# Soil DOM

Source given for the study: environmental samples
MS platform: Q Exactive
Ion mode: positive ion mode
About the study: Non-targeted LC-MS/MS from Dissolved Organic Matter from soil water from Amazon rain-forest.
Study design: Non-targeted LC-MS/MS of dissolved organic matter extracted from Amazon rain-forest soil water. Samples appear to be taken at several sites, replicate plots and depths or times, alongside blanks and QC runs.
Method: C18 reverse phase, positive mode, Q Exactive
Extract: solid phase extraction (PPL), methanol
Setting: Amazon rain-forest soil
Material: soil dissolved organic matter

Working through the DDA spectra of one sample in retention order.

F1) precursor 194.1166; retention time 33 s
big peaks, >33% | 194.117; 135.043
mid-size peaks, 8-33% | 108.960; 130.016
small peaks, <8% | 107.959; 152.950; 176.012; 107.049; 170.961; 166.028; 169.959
Composition C11H16NO2+; not identified further. Confidence 0.96.
Structure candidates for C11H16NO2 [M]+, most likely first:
- (4-carboxyphenyl)methyl-trimethylazanium, C[N+](C)(C)Cc1ccc(C(=O)O)cc1 (0.30)
- other (0.70)

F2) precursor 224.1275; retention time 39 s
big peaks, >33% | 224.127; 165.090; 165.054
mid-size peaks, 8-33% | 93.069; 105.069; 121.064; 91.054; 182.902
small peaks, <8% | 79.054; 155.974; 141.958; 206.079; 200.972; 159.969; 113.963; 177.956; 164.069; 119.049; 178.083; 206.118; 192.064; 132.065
Main product ions: 165.090 C10H13O2+, 165.054 C9H9O3+. Composition C12H18NO3+; not identified further. Confidence 1.00.

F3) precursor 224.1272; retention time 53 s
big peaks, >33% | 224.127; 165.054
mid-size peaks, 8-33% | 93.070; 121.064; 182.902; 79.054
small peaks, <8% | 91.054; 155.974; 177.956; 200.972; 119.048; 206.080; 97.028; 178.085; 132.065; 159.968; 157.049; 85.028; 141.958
Composition C12H18NO3+; not identified further. Confidence 0.99.

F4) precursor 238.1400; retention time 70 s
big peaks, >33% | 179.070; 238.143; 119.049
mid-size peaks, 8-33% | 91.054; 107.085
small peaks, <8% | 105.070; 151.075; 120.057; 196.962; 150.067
Fragment formulas: 179.070 C10H11O3+, 119.049 C8H7O+, 91.054 C7H7+. Composition C13H20NO3+; not identified further. Confidence 0.91.

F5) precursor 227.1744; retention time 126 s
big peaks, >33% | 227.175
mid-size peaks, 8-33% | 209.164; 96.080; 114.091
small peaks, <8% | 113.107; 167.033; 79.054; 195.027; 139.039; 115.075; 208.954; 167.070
Peaks explained: 209.164 C12H21N2O+, 114.091 C6H12NO+, 113.107 C6H13N2+, 96.080 C6H10N+, 79.054 C6H7+. Composition C12H23N2O2+; not identified further. Confidence 0.99.

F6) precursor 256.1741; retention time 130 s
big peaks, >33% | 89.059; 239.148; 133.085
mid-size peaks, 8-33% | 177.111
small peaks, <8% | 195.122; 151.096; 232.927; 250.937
pentaethylene glycol, OCCOCCOCCOCCOCCO; C10H22O6, [M+NH4]+. No standard was run. Likely class: Organooxygen compounds. Confidence 0.91.
Structure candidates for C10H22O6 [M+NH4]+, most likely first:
- pentaethylene glycol, OCCOCCOCCOCCOCCO (0.91)
- other (0.09)

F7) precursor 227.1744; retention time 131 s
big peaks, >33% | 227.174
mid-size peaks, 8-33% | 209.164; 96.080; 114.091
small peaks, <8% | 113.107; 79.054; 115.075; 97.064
Composition C12H23N2O2+; not identified further. Confidence 0.99.

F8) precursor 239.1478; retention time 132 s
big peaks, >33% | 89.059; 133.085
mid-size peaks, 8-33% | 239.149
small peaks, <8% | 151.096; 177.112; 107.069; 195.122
Composition C10H23O6+; not identified further. Likely class: Organooxygen compounds. May be an in-source fragment. Confidence 1.00.

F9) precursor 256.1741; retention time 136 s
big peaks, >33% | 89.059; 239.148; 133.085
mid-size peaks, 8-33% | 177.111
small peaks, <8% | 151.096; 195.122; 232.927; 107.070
Fragments: 239.148 C10H23O6+, 177.111 C8H17O4+, 133.085 C6H13O3+, 89.059 C4H9O2+. pentaethylene glycol, OCCOCCOCCOCCOCCO; C10H22O6, [M+NH4]+. No standard was run. Likely class: Organooxygen compounds. Confidence 0.91.
Structure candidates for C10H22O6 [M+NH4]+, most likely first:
- pentaethylene glycol, OCCOCCOCCOCCOCCO (0.91)
- other (0.09)

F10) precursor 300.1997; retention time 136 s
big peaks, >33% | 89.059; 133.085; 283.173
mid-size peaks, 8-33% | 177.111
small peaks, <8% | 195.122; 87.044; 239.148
Hexaethylene glycol, OCCOCCOCCOCCOCCOCCO; C12H26O7, [M+NH4]+. No standard was run. Likely class: Organooxygen compounds. Confidence 0.95.
Structure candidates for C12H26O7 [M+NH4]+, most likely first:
- Hexaethylene glycol, OCCOCCOCCOCCOCCOCCO (0.95)
- other (0.05)

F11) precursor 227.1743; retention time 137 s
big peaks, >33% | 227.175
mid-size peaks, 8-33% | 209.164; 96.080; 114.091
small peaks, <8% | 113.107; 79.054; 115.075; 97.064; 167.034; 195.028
Composition C12H23N2O2+; not identified further. Confidence 0.99.

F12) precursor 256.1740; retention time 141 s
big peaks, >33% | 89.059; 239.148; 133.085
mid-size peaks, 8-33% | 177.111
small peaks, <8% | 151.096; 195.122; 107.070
pentaethylene glycol, OCCOCCOCCOCCOCCO; C10H22O6, [M+NH4]+. No standard was run. Likely class: Organooxygen compounds. Confidence 0.91.
Structure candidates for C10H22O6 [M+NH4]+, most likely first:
- pentaethylene glycol, OCCOCCOCCOCCOCCO (0.91)
- other (0.09)
